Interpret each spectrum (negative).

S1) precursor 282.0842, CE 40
[108.0199,8.6] C4H2N3O- / [126.0307,4.0] C4H4N3O2- / [133.0155,30.1] /
[150.0420,100.0] C5H4N5O- (*n1cnc2c(O)nc(=N)[nH]c21) / [282.0843,37.8] precursor
Result: Guanosine, C10H13N5O5, [M-H]-, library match (level 2). SMILES N=c1nc(O)c2ncn(C3OC(CO)C(O)C3O)c2[nH]1. Eluted at 7.5 min.

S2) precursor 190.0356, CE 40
[57.0343,29.9] C3H5O- / [59.0135,20.9] C2H3O2- / [65.0540,18.9] /
[71.0135,52.6] C3H3O2- / [87.0083,55.2] C3H3O3- / [99.0085,55.9] C4H3O3- /
[99.9255,58.8] / [111.0079,21.9] C5H3O3- / [129.0191,100.0] C5H5O4- /
[147.0302,35.2] C5H7O5-
Result: Ion formula C6H8NO6-; adduct and structure open. Eluted at 7.5 min.

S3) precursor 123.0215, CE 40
[78.9590,100.0] O3P- / [79.9573,4.5] / [82.0299,7.3] /
[95.0137,8.7] / [108.0216,5.9] / [123.0215,93.1] precursor
Result: Likely formula C3H9O3P ([M-H]-, ion C3H8O3P-). Eluted at 7.5 min.
Structure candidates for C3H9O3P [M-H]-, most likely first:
  propylphosphonic acid, CCCP(=O)(O)O: 0.28
  propan-2-ylphosphonic acid, CC(C)P(=O)(O)O: 0.09
  not listed: 0.63

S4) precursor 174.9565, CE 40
[78.9590,44.5] O3P- / [80.9168,13.4] / [92.9746,5.0] CH2O3P- /
[156.9460,100.0] CH3O5P2- / [174.9567,23.7] precursor
Result: Likely formula CH6O6P2 ([M-H]-, ion CH5O6P2-). Class: Organic phosphonic acids and derivatives. Eluted at 7.5 min.
Structure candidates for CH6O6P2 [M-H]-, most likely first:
  Medronic acid, O=P(O)(O)CP(=O)(O)O: 0.50
  [hydroxy(hydroxymethyl)phosphoryl]phosphonic acid, O=P(O)(O)P(=O)(O)CO: 0.05
  not listed: 0.45

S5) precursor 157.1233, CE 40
[73.0296,42.7] C3H5O2- / [78.9588,52.8] / [97.0657,53.9] C6H9O- /
[115.0763,100.0] C6H11O2- / [117.9285,42.1] / [125.9299,89.8]
Result: Likely formula C9H18O2 ([M-H]-, ion C9H17O2-). Eluted at 7.5 min.
Structure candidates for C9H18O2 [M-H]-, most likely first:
  Propyl hexanoate, CCCCCC(=O)OCCC: 0.08
  Isopropyl hexanoate, CCCCCC(=O)OC(C)C: 0.08
  not listed: 0.84

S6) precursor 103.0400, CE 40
[57.0343,100.0] C3H5O- / [59.0134,40.2] C2H3O2- / [71.0501,43.7] /
[98.9307,21.7] / [103.0398,84.8] precursor
Result: Ion formula C4H7O3-; adduct and structure open. Eluted at 7.5 min.

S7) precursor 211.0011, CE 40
[65.9775,1.8] / [78.9590,36.1] O3P- / [84.9387,1.9] /
[96.9694,10.9] H2O4P- / [99.9255,8.8] / [110.9541,2.2] /
[115.9207,2.6] / [120.9693,7.4] C2H2O4P- / [124.9328,2.4] /
[126.9488,1.8] / [145.8582,1.6] / [167.1438,5.6] /
[203.9646,1.6] / [207.9892,1.6] / [211.0012,100.0] precursor
Result: Likely formula C5H9O7P ([M-H]-, ion C5H8O7P-). Eluted at 7.6 min.
Structure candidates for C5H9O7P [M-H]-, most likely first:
  O=P1(O)OC2OCC(O)C(O)C2O1: 0.21
  O=P1(O)OC2OC(CO)C(O)C2O1: 0.14
  not listed: 0.65

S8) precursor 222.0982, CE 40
[57.0342,15.3] C3H5O- / [58.0056,16.3] / [60.9929,100.0] CHO3- /
[73.0292,42.3] C3H5O2- / [93.0342,27.6] C6H5O- / [94.0377,21.9] /
[101.0242,68.7] C4H5O3- / [116.9283,16.1] / [137.0238,18.7] C7H5O3- /
[138.0275,29.1]
Result: Tentative composition C8H16NO6-. Eluted at 7.6 min.

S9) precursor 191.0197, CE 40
[55.0186,5.1] C3H3O- / [57.0343,42.1] C3H5O- / [59.0136,20.4] C2H3O2- /
[67.0188,11.3] C4H3O- / [71.0138,53.0] C3H3O2- / [72.9928,5.1] C2HO3- /
[73.0294,6.7] C3H5O2- / [83.0138,9.7] C4H3O2- / [85.0292,19.3] C4H5O2- /
[87.0087,100.0] C3H3O3- / [89.0245,8.7] C3H5O3- / [99.0088,45.0] C4H3O3- /
[99.9257,9.6] / [101.0243,24.8] C4H5O3- / [111.0086,5.5] C5H3O3- /
[129.0192,76.6] C5H5O4- / [191.0205,4.1] precursor
Result: Ion formula C6H7O7-; adduct and structure open. Eluted at 7.6 min.

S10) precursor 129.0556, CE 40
[55.0187,18.6] C3H3O- / [57.0343,98.4] C3H5O- / [62.9639,17.3] /
[67.0189,100.0] C4H3O- / [75.9692,14.8] / [85.0291,21.2] C4H5O2- /
[92.9745,21.8] / [120.0456,18.5] / [129.0549,20.4] precursor
Result: Ion formula C6H9O3-; adduct and structure open. Eluted at 7.6 min.

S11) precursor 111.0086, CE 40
[55.0186,44.7] C3H3O- / [67.0186,5.6] C4H3O- / [78.9591,14.2] /
[81.0221,4.0] / [83.0138,100.0] C4H3O2- / [83.0502,5.9] /
[111.0087,30.5] precursor
Result: Likely formula C5H4O3 ([M-H]-, ion C5H3O3-). Eluted at 7.6 min.
Structure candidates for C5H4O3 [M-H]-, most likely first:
  3-hydroxy-2H-pyran-2-one, O=c1occcc1O: 0.30
  5-hydroxyfuran-2-carbaldehyde, O=Cc1ccc(O)o1: 0.11
  3-hydroxyfuran-2-carbaldehyde, O=Cc1occc1O: 0.06
  5-hydroxypyran-2-one, O=c1ccc(O)co1: 0.05
  5-hydroxycyclopent-3-ene-1,2-dione, O=C1C=CC(O)C1=O (in silico): 0.03
  not listed: 0.45

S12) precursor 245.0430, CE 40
[78.9590,85.1] O3P- / [96.9694,7.4] H2O4P- / [116.0710,3.7] /
[128.0353,4.1] / [152.9958,79.3] C3H6O5P- / [171.0065,36.8] C3H8O6P- /
[203.1402,13.7] / [245.0432,100.0] precursor
Result: Ion formula C6H14O8P-; adduct and structure open. Eluted at 7.6 min.

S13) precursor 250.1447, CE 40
[93.0342,1.8] C6H5O- / [166.0540,3.3] / [178.0511,12.1] C9H8NO3- /
[179.0581,3.2] C9H9NO3-• / [218.1185,3.5] C13H16NO2- / [234.1121,2.1] /
[250.1449,100.0] precursor
Result: Likely formula C14H21NO3 ([M-H]-, ion C14H20NO3-). Eluted at 7.6 min.

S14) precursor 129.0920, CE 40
[55.0184,3.5] C3H3O- / [57.0342,16.0] C3H5O- / [67.0189,20.7] C4H3O- /
[85.0293,4.3] C4H5O2- / [93.0832,3.1] / [96.8544,3.6] /
[129.0920,100.0] precursor
Result: Likely formula C7H14O2 ([M-H]-, ion C7H13O2-). Class: Fatty Acyls. Eluted at 7.6 min.

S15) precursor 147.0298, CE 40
[57.0344,11.9] C3H5O- / [59.0136,100.0] C2H3O2- / [61.9881,12.8] /
[71.0138,9.4] C3H3O2- / [75.0087,18.3] C2H3O3- / [85.0295,20.8] C4H5O2- /
[87.0088,26.4] C3H3O3- / [89.0244,6.9] C3H5O3- / [99.0086,14.4] C4H3O3- /
[103.0396,4.5] C4H7O3- / [111.0089,6.8] C5H3O3- / [129.0191,14.1] C5H5O4- /
[147.0297,41.0] precursor
Result: Ion formula C5H7O5-; adduct and structure open. Eluted at 7.6 min.

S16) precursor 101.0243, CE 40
[55.0185,37.5] C3H3O- / [56.9955,47.9] / [57.0341,79.8] C3H5O- /
[101.0239,100.0] precursor
Result: Ion formula C4H5O3-; adduct and structure open. Eluted at 7.6 min.

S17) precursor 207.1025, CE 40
[78.9590,5.2] / [85.0657,13.3] C5H9O- / [91.0188,7.9] /
[93.0344,100.0] C6H5O- / [94.9809,4.1] / [126.9291,7.9] /
[137.0243,81.3] C7H5O3- / [179.8852,4.7] / [197.8957,6.4] /
[207.1025,64.5] precursor
Result: Likely formula C12H16O3 ([M-H]-, ion C12H15O3-). Class: Benzene and substituted derivatives. Eluted at 7.6 min.
Structure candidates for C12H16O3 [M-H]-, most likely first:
  Isoamyl salicylate, CC(C)CCOC(=O)c1ccccc1O: 0.32
  Amyl salicylate, CCCCCOC(=O)c1ccccc1O: 0.21
  2-methylbutyl 2-hydroxybenzoate, CCC(C)COC(=O)c1ccccc1O: 0.04
  not listed: 0.43

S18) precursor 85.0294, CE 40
[55.0186,33.6] C3H3O- / [57.0343,25.4] C3H5O- / [85.0295,100.0] precursor
Result: Likely formula C4H6O2 ([M-H]-, ion C4H5O2-). Eluted at 7.6 min.
Structure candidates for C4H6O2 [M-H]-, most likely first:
  Methacrylic acid, C=C(C)C(=O)O: 0.33
  Crotonic acid, CC=CC(=O)O: 0.14
  not listed: 0.53

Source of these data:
Mass spectrometer: Thermo Q Exactive HF-X Orbitrap
Preparation in this study: Tissue (10 mg) extracted in 80% methanol with heavy-labelled internal standards; HILIC ZIC-pHILIC pH 9; Q Exactive HF-X, positive/negative polarity switching, full MS; pooled QC injected regularly.
Study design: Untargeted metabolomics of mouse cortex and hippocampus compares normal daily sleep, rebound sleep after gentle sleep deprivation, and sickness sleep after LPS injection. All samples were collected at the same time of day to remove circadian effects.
Run details: method: data-dependent MS/MS, negative mode; run type: pooled QC; material: Brain; chromatography: HILIC; SeQuant ZIC- pHILIC (150 x 2.1mm,5um)
Project: Balancing brain metabolic states during sickness and recovery sleep
